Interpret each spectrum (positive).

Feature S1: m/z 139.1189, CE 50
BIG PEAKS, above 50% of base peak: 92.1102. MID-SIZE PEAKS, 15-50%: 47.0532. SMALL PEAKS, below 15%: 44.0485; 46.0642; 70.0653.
Not annotated. It comes off at 275 s.

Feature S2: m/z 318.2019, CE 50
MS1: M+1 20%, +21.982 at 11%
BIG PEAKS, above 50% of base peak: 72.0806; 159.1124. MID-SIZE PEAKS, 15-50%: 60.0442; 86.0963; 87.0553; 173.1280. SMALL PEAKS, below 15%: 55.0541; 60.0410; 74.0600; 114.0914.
Likely formula C14H27N3O5 ([M+H]+, ion C14H28N3O5+). Likely class: Carboxylic acids and derivatives. Estimated probability 0.98. It comes off at 273 s.
Fragment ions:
  173.1280 = C8H17N2O2+
  159.1124 = C7H15N2O2+
  114.0914 = C6H12NO+
  87.0553 = C3H7N2O+
  86.0963 = C5H12N+
  74.0600 = C3H8NO+
  72.0806 = C4H10N+
  60.0442 = C2H6NO+
  55.0541 = C4H7+
Chance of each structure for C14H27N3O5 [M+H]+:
  Ser-Val-Leu, CC(C)CC(NC(=O)C(NC(=O)C(N)CO)C(C)C)C(=O)O (0.12)
  Ser-Leu-Val, CC(C)CC(NC(=O)C(N)CO)C(=O)NC(C(=O)O)C(C)C (0.06)
  Ser-Val-Ile, CCC(C)C(NC(=O)C(NC(=O)C(N)CO)C(C)C)C(=O)O (0.04)
  none of these (0.78)

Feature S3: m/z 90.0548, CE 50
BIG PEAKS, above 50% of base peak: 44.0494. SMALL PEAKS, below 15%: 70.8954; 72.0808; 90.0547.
The ion is C3H8NO2+. May be an in-source fragment. Estimated probability 1.00. It comes off at 274 s.
Fragment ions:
  90.0547 = C3H8NO2+ precursor
  44.0494 = C2H6N+

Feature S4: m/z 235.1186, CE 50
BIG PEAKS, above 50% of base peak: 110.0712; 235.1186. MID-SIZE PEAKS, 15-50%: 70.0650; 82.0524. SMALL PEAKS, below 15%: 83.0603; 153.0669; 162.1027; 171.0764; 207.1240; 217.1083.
Putatively Cyclo(his-pro) (C11H14N4O2, [M+H]+): O=C1NC(Cc2cnc[nH]2)C(=O)N2CCCC12. Compound class: Organic acids and derivatives / Carboxylic acids and derivatives. It comes off at 275 s.
Fragment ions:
  235.1186 = C11H15N4O2+ precursor
  217.1083 = C11H13N4O+
  207.1240 = C10H15N4O+
  162.1027 = C9H12N3+
  110.0712 = C5H8N3+
  83.0603 = C4H7N2+
  70.0650 = C4H8N+

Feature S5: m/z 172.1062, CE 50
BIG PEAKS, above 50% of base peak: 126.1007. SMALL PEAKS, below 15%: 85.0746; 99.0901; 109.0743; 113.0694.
No confident match or formula. It comes off at 271 s.

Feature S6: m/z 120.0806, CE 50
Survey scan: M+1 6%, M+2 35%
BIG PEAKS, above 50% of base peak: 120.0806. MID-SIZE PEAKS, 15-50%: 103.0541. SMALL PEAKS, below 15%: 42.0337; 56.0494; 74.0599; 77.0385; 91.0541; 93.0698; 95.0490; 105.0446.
The ion is C8H10N+. Estimated probability 1.00. It comes off at 271 s.
Fragment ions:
  120.0806 = C8H10N+ precursor
  103.0541 = C8H7+
  93.0698 = C7H9+
  91.0541 = C7H7+

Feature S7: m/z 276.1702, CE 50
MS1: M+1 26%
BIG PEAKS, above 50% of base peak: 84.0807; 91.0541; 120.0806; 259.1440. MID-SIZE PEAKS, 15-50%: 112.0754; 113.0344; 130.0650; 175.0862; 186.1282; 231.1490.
Likely formula C15H21N3O2 ([M+H]+, ion C15H22N3O2+). Likely class: Carboxylic acids and derivatives. Estimated probability 0.97. It comes off at 271 s.
Fragment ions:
  259.1440 = C15H19N2O2+
  231.1490 = C14H19N2O+
  186.1282 = C13H16N+
  175.0862 = C10H11N2O+
  130.0650 = C9H8N+
  120.0806 = C8H10N+
  113.0344 = C4H5N2O2+
  112.0754 = C6H10NO+
  91.0541 = C7H7+
  84.0807 = C5H10N+
Chance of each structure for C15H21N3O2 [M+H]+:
  3-(4-aminobutyl)-6-benzylpiperazine-2,5-dione, NCCCCC1NC(=O)C(Cc2ccccc2)NC1=O (0.17)
  CC(C)(N)CC1NC(=O)C(Cc2ccccc2)NC1=O (in silico) (0.05)
  none of these (0.78)

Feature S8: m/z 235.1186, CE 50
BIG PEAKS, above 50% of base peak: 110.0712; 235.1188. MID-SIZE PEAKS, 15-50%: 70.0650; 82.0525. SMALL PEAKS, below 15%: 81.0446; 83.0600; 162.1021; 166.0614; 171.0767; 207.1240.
[M+H]+, C11H14N4O2, O=C1NC(Cc2cnc[nH]2)C(=O)N2CCCC12, Cyclo(his-pro) [level 2] Isomers are not excluded. Class: Organic acids and derivatives > Carboxylic acids and derivatives. It comes off at 270 s.
Fragment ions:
  235.1188 = C11H15N4O2+ precursor
  207.1240 = C10H15N4O+
  166.0614 = C7H8N3O2+
  162.1021 = C9H12N3+
  110.0712 = C5H8N3+
  83.0600 = C4H7N2+
  81.0446 = C4H5N2+
  70.0650 = C4H8N+

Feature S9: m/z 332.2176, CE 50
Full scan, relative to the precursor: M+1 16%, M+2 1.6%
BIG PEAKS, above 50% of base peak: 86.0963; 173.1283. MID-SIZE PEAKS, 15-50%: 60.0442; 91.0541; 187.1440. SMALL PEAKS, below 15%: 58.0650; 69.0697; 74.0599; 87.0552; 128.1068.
Likely formula C15H29N3O5 ([M+H]+, ion C15H30N3O5+). Likely class: Carboxylic acids and derivatives. Estimated probability 0.99. It comes off at 271 s.
Fragment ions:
  187.1440 = C9H19N2O2+
  173.1283 = C8H17N2O2+
  128.1068 = C7H14NO+
  91.0541 = C7H7+
  87.0552 = C3H7N2O+
  86.0963 = C5H12N+
  74.0599 = C3H8NO+
  69.0697 = C5H9+
  60.0442 = C2H6NO+
  58.0650 = C3H8N+

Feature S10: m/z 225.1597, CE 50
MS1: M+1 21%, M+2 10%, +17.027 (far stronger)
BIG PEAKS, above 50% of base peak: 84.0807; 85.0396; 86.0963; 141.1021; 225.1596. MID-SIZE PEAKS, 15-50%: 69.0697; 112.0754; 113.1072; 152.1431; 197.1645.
Ion formula probably C12H21N2O2+. Estimated probability 0.80. It comes off at 273 s.
Fragment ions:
  225.1596 = C12H21N2O2+ precursor
  197.1645 = C11H21N2O+
  152.1431 = C10H18N+
  141.1021 = C7H13N2O+
  113.1072 = C6H13N2+
  112.0754 = C6H10NO+
  86.0963 = C5H12N+
  85.0396 = C3H5N2O+
  84.0807 = C5H10N+
  69.0697 = C5H9+

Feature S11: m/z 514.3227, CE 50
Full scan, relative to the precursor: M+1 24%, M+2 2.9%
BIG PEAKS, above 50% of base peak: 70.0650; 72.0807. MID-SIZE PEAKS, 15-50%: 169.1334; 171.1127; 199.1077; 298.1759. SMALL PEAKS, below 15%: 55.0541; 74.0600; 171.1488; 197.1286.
Likely formula C24H43N5O7 ([M+H]+, ion C24H44N5O7+). Likely class: Polypeptides. Estimated probability 0.99. It comes off at 274 s.
Fragment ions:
  298.1759 = C14H24N3O4+
  199.1077 = C9H15N2O3+
  197.1286 = C10H17N2O2+
  171.1488 = C9H19N2O+
  171.1127 = C8H15N2O2+
  169.1334 = C9H17N2O+
  74.0600 = C3H8NO+
  72.0807 = C4H10N+
  70.0650 = C4H8N+
  55.0541 = C4H7+
Chance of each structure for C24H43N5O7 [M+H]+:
  CC(C)C(NC(=O)C(NC(=O)C(NC(=O)C1CCCN1C(=O)C(N)C(C)O)C(C)C)C(C)C)C(=O)O (in silico) (0.22)
  none of these (0.78)

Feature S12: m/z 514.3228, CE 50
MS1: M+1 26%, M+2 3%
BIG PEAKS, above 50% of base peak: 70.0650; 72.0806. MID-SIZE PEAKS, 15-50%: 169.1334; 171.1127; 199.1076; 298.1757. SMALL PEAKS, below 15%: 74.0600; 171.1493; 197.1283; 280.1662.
Likely formula C24H43N5O7 ([M+H]+, ion C24H44N5O7+). Likely class: Polypeptides. Estimated probability 0.99. It comes off at 270 s.
Fragment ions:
  298.1757 = C14H24N3O4+
  199.1076 = C9H15N2O3+
  197.1283 = C10H17N2O2+
  171.1493 = C9H19N2O+
  171.1127 = C8H15N2O2+
  169.1334 = C9H17N2O+
  74.0600 = C3H8NO+
  72.0806 = C4H10N+
  70.0650 = C4H8N+
Chance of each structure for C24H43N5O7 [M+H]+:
  CC(C)C(NC(=O)C(NC(=O)C(NC(=O)C1CCCN1C(=O)C(N)C(C)O)C(C)C)C(C)C)C(=O)O (in silico) (0.22)
  none of these (0.78)

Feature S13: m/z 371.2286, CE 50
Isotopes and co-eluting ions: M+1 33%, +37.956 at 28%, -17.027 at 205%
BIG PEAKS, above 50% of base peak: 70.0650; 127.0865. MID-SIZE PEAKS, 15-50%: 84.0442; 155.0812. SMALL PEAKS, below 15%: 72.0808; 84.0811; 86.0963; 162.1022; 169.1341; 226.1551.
Likely formula C17H30N4O5 ([M+H]+, ion C17H31N4O5+). Likely class: Polypeptides. Estimated probability 0.99. It comes off at 273 s.
Fragment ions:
  169.1341 = C9H17N2O+
  162.1022 = C9H12N3+
  155.0812 = C7H11N2O2+
  127.0865 = C6H11N2O+
  86.0963 = C5H12N+
  84.0442 = C4H6NO+
  72.0808 = C4H10N+
  70.0650 = C4H8N+
Chance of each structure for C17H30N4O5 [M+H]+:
  CC(C)C(NC(=O)C(NC(=O)C1CCCN1C(=O)CN)C(C)C)C(=O)O (in silico) (0.22)
  none of these (0.78)

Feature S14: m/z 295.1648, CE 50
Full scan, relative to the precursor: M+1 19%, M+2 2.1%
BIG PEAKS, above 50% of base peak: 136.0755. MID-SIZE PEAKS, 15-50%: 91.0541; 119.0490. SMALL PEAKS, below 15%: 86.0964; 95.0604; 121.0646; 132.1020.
[M+H]+ of C15H22N2O4: H-Tyr-Leu-OH, CC(C)CC(NC(=O)C(N)Cc1ccc(O)cc1)C(=O)O, or an isomer much like it. Likely class: Carboxylic acids and derivatives. Estimated probability 0.95. It comes off at 271 s.
Fragment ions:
  136.0755 = C8H10NO+
  119.0490 = C8H7O+
  91.0541 = C7H7+
  86.0964 = C5H12N+
Chance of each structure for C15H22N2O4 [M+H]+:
  H-Tyr-Leu-OH, CC(C)CC(NC(=O)C(N)Cc1ccc(O)cc1)C(=O)O (0.40)
  H-Tyr-Ile-OH, CCC(C)C(NC(=O)C(N)Cc1ccc(O)cc1)C(=O)O (0.09)
  none of these (0.51)

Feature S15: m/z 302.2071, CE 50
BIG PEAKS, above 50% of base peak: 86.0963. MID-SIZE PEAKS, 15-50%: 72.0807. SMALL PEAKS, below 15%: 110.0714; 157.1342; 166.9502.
Likely formula C14H27N3O4 ([M+H]+, ion C14H28N3O4+). Estimated probability 0.99. It comes off at 271 s.
Fragment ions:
  157.1342 = C8H17N2O+
  110.0714 = C5H8N3+
  86.0963 = C5H12N+
  72.0807 = C4H10N+

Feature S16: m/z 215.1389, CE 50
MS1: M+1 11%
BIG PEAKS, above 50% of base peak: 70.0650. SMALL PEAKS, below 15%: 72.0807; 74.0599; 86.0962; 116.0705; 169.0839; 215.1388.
[M+H]+ of H-Pro-Val-OH (C10H18N2O3); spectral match. CC(C)C(NC(=O)C1CCCN1)C(=O)O. Class: Organic acids and derivatives > Carboxylic acids and derivatives. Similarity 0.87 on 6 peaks. It comes off at 272 s.
Fragment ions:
  215.1388 = C10H19N2O3+ precursor
  116.0705 = C5H10NO2+ (piece *NC(C(=O)O)C(C)C)
  86.0962 = C5H12N+
  74.0599 = C3H8NO+
  72.0807 = C4H10N+ valine immonium
  70.0650 = C4H8N+ pyrrolinium (proline/pyrrolidine immonium)

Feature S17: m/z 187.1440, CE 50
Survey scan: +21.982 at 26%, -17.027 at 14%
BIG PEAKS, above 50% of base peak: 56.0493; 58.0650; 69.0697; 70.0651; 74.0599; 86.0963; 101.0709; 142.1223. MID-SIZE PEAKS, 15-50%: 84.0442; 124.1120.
The ion is C9H19N2O2+. Estimated probability 0.99. It comes off at 273 s.
Fragment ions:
  142.1223 = C8H16NO+
  124.1120 = C8H14N+
  101.0709 = C4H9N2O+
  86.0963 = C5H12N+
  84.0442 = C4H6NO+
  74.0599 = C3H8NO+
  70.0651 = C4H8N+
  69.0697 = C5H9+
  58.0650 = C3H8N+
  56.0493 = C3H6N+

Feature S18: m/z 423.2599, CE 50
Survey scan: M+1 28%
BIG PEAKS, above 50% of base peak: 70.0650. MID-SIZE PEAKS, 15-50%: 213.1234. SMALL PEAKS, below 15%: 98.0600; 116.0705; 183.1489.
Likely formula C21H34N4O5 ([M+H]+, ion C21H35N4O5+). Likely class: Polypeptides. Estimated probability 0.99. It comes off at 273 s.
Fragment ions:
  213.1234 = C10H17N2O3+
  183.1489 = C10H19N2O+
  116.0705 = C5H10NO2+
  70.0650 = C4H8N+
Chance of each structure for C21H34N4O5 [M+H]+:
  CC(C)CC(NC(=O)C1CCCN1)C(=O)N1CCCC1C(=O)N1CCCC1C(=O)O (in silico) (0.07)
  CCC(C)C(NC(=O)C1CCCN1)C(=O)N1CCCC1C(=O)N1CCCC1C(=O)O (in silico) (0.06)
  none of these (0.87)

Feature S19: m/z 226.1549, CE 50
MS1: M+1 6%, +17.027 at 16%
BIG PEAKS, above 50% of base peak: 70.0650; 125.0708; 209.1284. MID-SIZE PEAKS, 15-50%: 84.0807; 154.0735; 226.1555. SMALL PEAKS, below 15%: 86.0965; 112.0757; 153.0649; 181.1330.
Likely formula C11H19N3O2 ([M+H]+, ion C11H20N3O2+). Likely class: Carboxylic acids and derivatives. Estimated probability 0.83. It comes off at 273 s.
Fragment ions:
  226.1555 = C11H20N3O2+ precursor
  209.1284 = C11H17N2O2+
  181.1330 = C10H17N2O+
  154.0735 = C7H10N2O2+•
  153.0649 = C7H9N2O2+
  125.0708 = C6H9N2O+
  112.0757 = C6H10NO+
  84.0807 = C5H10N+
  70.0650 = C4H8N+
Chance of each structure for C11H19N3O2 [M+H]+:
  NCCCCC1NC(=O)C2CCCN2C1=O (0.30)
  none of these (0.70)

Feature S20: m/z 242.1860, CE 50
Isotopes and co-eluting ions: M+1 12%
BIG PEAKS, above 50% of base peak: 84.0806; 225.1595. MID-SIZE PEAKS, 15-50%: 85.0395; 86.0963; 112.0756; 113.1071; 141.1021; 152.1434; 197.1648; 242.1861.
The ion is C12H24N3O2+. Estimated probability 0.98. It comes off at 270 s.
Fragment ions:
  242.1861 = C12H24N3O2+ precursor
  225.1595 = C12H21N2O2+
  197.1648 = C11H21N2O+
  152.1434 = C10H18N+
  141.1021 = C7H13N2O+
  113.1071 = C6H13N2+
  112.0756 = C6H10NO+
  86.0963 = C5H12N+
  85.0395 = C3H5N2O+
  84.0806 = C5H10N+

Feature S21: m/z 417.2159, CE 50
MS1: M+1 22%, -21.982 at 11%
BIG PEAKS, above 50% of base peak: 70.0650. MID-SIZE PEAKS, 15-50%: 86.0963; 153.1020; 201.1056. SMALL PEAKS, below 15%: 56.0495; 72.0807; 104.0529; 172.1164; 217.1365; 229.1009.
Likely formula C18H32N4O5S ([M+H]+, ion C18H33N4O5S+). Likely class: Polypeptides. Estimated probability 1.00. It comes off at 274 s.
Fragment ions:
  217.1365 = C10H21N2OS+
  201.1056 = C9H17N2OS+
  153.1020 = C8H13N2O+
  104.0529 = C4H10NS+
  86.0963 = C5H12N+
  70.0650 = C4H8N+
  56.0495 = C3H6N+

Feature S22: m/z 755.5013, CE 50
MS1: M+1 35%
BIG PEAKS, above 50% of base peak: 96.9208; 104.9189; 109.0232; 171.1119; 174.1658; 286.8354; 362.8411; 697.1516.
Not annotated. It comes off at 271 s.

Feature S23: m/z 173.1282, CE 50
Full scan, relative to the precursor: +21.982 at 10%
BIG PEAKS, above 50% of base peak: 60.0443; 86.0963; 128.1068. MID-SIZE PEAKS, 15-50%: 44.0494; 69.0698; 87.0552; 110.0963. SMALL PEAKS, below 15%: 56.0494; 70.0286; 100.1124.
The ion is C8H17N2O2+. Estimated probability 0.95. It comes off at 270 s.
Fragment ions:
  128.1068 = C7H14NO+
  110.0963 = C7H12N+
  100.1124 = C6H14N+
  87.0552 = C3H7N2O+
  86.0963 = C5H12N+
  70.0286 = C3H4NO+
  69.0698 = C5H9+
  60.0443 = C2H6NO+
  56.0494 = C3H6N+
  44.0494 = C2H6N+

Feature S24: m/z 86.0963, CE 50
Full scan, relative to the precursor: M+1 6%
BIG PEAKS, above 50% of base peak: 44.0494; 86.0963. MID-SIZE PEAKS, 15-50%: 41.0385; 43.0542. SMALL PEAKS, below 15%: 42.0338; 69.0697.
The ion is C5H12N+. May be an in-source fragment. Estimated probability 1.00. It comes off at 272 s.
Fragment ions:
  86.0963 = C5H12N+ precursor
  69.0697 = C5H9+
  44.0494 = C2H6N+
  43.0542 = C3H7+
  42.0338 = C2H4N+
  41.0385 = C3H5+

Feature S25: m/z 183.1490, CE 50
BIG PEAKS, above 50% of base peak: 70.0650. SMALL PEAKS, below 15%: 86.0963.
The ion is C10H19N2O+. Likely class: Carboxylic acids and derivatives. Estimated probability 1.00. It comes off at 274 s.
Fragment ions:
  86.0963 = C5H12N+
  70.0650 = C4H8N+

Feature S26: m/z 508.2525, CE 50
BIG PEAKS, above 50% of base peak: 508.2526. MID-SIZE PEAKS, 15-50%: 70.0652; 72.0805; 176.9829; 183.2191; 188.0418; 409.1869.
Likely formula C22H39N5O6 ([M+K]+, ion C22H39KN5O6+). Likely class: Polypeptides. Another ion of the same compound would help confirm this. Estimated probability 0.91. It comes off at 269 s.
Fragment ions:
  508.2526 = C22H39KN5O6+ precursor
  176.9829 = C6H4KNO3+•
  72.0805 = C4H10N+
  70.0652 = C4H8N+

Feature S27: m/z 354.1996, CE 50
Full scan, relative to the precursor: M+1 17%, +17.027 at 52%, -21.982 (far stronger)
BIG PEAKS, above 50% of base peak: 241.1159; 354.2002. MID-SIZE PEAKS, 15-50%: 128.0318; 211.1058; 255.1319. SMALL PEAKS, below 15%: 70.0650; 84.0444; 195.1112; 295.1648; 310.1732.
Likely formula C15H29N3O5 ([M+Na]+, ion C15H29N3NaO5+). Estimated probability 0.97. It comes off at 272 s.
Fragment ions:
  354.2002 = C15H29N3NaO5+ precursor
  310.1732 = C13H25N3NaO4+
  295.1648 = C15H23N2O4+
  255.1319 = C10H20N2NaO4+
  241.1159 = C9H18N2NaO4+
  211.1058 = C8H16N2NaO3+
  195.1112 = C8H16N2NaO2+
  128.0318 = C3H7NNaO3+
  84.0444 = C4H6NO+
  70.0650 = C4H8N+
Chance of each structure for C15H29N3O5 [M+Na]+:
  Ile-Ser-Ile, CCC(C)C(N)C(=O)NC(CO)C(=O)NC(C(=O)O)C(C)CC (0.12)
  none of these (0.88)

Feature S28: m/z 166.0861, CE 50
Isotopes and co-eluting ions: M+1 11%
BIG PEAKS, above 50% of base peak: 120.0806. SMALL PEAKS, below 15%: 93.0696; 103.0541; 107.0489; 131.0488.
C9H11NO2, seen as [M+H]+. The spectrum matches Phenylalanine, NC(Cc1ccccc1)C(=O)O (MSI level 2). (Organic acids and derivatives / Carboxylic acids and derivatives). It comes off at 272 s.
Fragment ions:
  131.0488 = C9H7O+
  120.0806 = C8H10N+
  107.0489 = C7H7O+
  103.0541 = C8H7+
  93.0696 = C7H9+

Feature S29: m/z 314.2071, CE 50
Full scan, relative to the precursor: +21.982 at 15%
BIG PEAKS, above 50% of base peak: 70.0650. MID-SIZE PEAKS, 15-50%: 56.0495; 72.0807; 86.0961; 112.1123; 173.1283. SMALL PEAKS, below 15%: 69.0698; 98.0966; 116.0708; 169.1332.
Likely formula C15H27N3O4 ([M+H]+, ion C15H28N3O4+). Likely class: Carboxylic acids and derivatives. Estimated probability 0.96. It comes off at 272 s.
Fragment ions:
  173.1283 = C8H17N2O2+
  169.1332 = C9H17N2O+
  116.0708 = C5H10NO2+
  112.1123 = C7H14N+
  98.0966 = C6H12N+
  86.0961 = C5H12N+
  72.0807 = C4H10N+
  70.0650 = C4H8N+
  69.0698 = C5H9+
  56.0495 = C3H6N+
Chance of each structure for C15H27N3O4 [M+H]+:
  Val-Val-Pro, CC(C)C(N)C(=O)NC(C(=O)N1CCCC1C(=O)O)C(C)C (0.45)
  none of these (0.55)

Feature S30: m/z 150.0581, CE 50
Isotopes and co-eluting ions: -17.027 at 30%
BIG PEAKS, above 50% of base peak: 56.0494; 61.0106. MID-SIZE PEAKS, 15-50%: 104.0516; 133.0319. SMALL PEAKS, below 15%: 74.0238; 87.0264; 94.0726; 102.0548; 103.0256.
Methionine, C5H11NO2S, [M+H]+, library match (level 2). SMILES CSCCC(N)C(=O)O. (Organic acids and derivatives > Carboxylic acids and derivatives). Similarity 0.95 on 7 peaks. It comes off at 273 s.
Fragment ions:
  133.0319 = C5H9O2S+
  102.0548 = C4H8NO2+
  87.0264 = C4H7S+
  74.0238 = C2H4NO2+
  61.0106 = C2H5S+
  56.0494 = C3H6N+

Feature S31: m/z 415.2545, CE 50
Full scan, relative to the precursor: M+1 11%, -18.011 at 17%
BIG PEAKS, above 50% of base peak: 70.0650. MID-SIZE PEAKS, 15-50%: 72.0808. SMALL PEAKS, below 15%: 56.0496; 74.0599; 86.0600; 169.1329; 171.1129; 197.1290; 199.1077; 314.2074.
Likely formula C19H34N4O6 ([M+H]+, ion C19H35N4O6+). Likely class: Polypeptides. Estimated probability 1.00. It comes off at 270 s.
Fragment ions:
  314.2074 = C15H28N3O4+
  199.1077 = C9H15N2O3+
  197.1290 = C10H17N2O2+
  171.1129 = C8H15N2O2+
  169.1329 = C9H17N2O+
  74.0599 = C3H8NO+
  72.0808 = C4H10N+
  70.0650 = C4H8N+
Chance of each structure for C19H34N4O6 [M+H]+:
  CC(C)C(NC(=O)C(NC(=O)C1CCCN1C(=O)C(N)C(C)O)C(C)C)C(=O)O (in silico) (0.21)
  none of these (0.79)

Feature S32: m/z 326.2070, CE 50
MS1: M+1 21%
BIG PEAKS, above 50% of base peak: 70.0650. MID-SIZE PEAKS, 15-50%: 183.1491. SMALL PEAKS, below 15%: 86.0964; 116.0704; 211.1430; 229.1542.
Likely formula C16H27N3O4 ([M+H]+, ion C16H28N3O4+). Estimated probability 0.99. It comes off at 272 s.
Fragment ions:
  183.1491 = C10H19N2O+
  116.0704 = C5H10NO2+
  86.0964 = C5H12N+
  70.0650 = C4H8N+
Chance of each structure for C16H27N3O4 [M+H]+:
  Pro-Ile-Pro, CCC(C)C(NC(=O)C1CCCN1)C(=O)N1CCCC1C(=O)O (0.16)
  Ile-Pro-Pro, CCC(C)C(N)C(=O)N1CCCC1C(=O)N1CCCC1C(=O)O (0.08)
  Pro-Leu-Pro, CC(C)CC(NC(=O)C1CCCN1)C(=O)N1CCCC1C(=O)O (0.07)
  none of these (0.69)

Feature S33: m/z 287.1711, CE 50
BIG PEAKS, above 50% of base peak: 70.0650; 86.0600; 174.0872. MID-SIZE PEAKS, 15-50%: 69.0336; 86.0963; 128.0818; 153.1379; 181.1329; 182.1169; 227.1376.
Likely formula C12H22N4O4 ([M+H]+, ion C12H23N4O4+). Likely class: Carboxylic acids and derivatives. Estimated probability 0.99. It comes off at 271 s.
Fragment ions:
  182.1169 = C10H16NO2+
  181.1329 = C10H17N2O+
  174.0872 = C6H12N3O3+
  153.1379 = C9H17N2+
  128.0818 = C5H10N3O+
  86.0963 = C5H12N+
  86.0600 = C4H8NO+
  70.0650 = C4H8N+
  69.0336 = C4H5O+

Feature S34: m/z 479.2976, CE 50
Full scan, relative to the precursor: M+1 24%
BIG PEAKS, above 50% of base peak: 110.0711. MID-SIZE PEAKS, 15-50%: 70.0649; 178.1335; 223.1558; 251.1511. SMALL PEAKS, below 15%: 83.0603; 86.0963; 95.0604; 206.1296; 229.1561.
The ion is C23H39N6O5+. Likely class: Polypeptides. Estimated probability 1.00. It comes off at 269 s.
Fragment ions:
  223.1558 = C11H19N4O+
  178.1335 = C10H16N3+
  110.0711 = C5H8N3+
  95.0604 = C5H7N2+
  86.0963 = C5H12N+
  83.0603 = C4H7N2+
  70.0649 = C4H8N+

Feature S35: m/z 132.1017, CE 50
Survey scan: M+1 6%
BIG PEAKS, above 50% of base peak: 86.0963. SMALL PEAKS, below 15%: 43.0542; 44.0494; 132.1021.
Level 3: C6H13NO2 | [M+H]+ | Leucine or isomer | C(N)(CC(C)C)C(=O)O The isomer Norleucine (CCCCC(N)C(=O)O) fits about as well. Belongs to Carboxylic acids and derivatives. It comes off at 271 s.
Fragment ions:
  132.1021 = C6H14NO2+ precursor
  86.0963 = C5H12N+
  44.0494 = C2H6N+
  43.0542 = C3H7+

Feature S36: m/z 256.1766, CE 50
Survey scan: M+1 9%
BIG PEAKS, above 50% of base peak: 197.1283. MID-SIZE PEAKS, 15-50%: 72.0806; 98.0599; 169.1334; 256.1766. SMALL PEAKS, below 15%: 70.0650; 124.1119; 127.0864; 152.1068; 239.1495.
Likely formula C11H21N5O2 ([M+H]+, ion C11H22N5O2+). Likely class: Carboxylic acids and derivatives. Estimated probability 0.99. It comes off at 272 s.
Fragment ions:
  256.1766 = C11H22N5O2+ precursor
  239.1495 = C11H19N4O2+
  197.1283 = C10H17N2O2+
  169.1334 = C9H17N2O+
  152.1068 = C9H14NO+
  127.0864 = C6H11N2O+
  124.1119 = C8H14N+
  98.0599 = C5H8NO+
  72.0806 = C4H10N+
  70.0650 = C4H8N+
Chance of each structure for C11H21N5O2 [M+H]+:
  CC(C)C1NC(=O)C(CCCNC(=N)N)NC1=O (in silico) (0.20)
  none of these (0.80)

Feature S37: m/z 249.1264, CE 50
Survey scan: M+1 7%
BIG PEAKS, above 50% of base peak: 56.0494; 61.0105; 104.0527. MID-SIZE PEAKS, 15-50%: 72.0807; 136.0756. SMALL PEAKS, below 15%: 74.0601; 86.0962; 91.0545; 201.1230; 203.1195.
C10H20N2O3S, [M+H]+: met-val or an isomer (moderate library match). CSCCC(N)C(=O)NC(C(=O)O)C(C)C. Class: Organic acids and derivatives > Carboxylic acids and derivatives. It comes off at 274 s.
Fragment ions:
  201.1230 = C9H17N2O3+
  136.0756 = C8H10NO+
  104.0527 = C4H10NS+
  86.0962 = C5H12N+
  74.0601 = C3H8NO+
  72.0807 = C4H10N+
  61.0105 = C2H5S+
  56.0494 = C3H6N+

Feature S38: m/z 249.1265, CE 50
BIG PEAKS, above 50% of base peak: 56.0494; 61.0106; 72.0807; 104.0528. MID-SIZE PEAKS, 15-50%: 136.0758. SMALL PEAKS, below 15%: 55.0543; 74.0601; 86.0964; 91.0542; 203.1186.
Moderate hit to met-val, CSCCC(N)C(=O)NC(C(=O)O)C(C)C; C10H20N2O3S as [M+H]+. The formula is firmer than the structure. (Carboxylic acids and derivatives). It comes off at 270 s.
Fragment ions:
  136.0758 = C8H10NO+
  104.0528 = C4H10NS+
  86.0964 = C5H12N+
  74.0601 = C3H8NO+
  72.0807 = C4H10N+
  61.0106 = C2H5S+
  56.0494 = C3H6N+
  55.0543 = C4H7+

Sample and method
Sample origin: Escherichia coli
MS platform: Thermo Orbitrap Exploris 240
This injection: dose: 4x MIC; strain: clinical isolate; material: culture supernatant; time: 2 h
Title: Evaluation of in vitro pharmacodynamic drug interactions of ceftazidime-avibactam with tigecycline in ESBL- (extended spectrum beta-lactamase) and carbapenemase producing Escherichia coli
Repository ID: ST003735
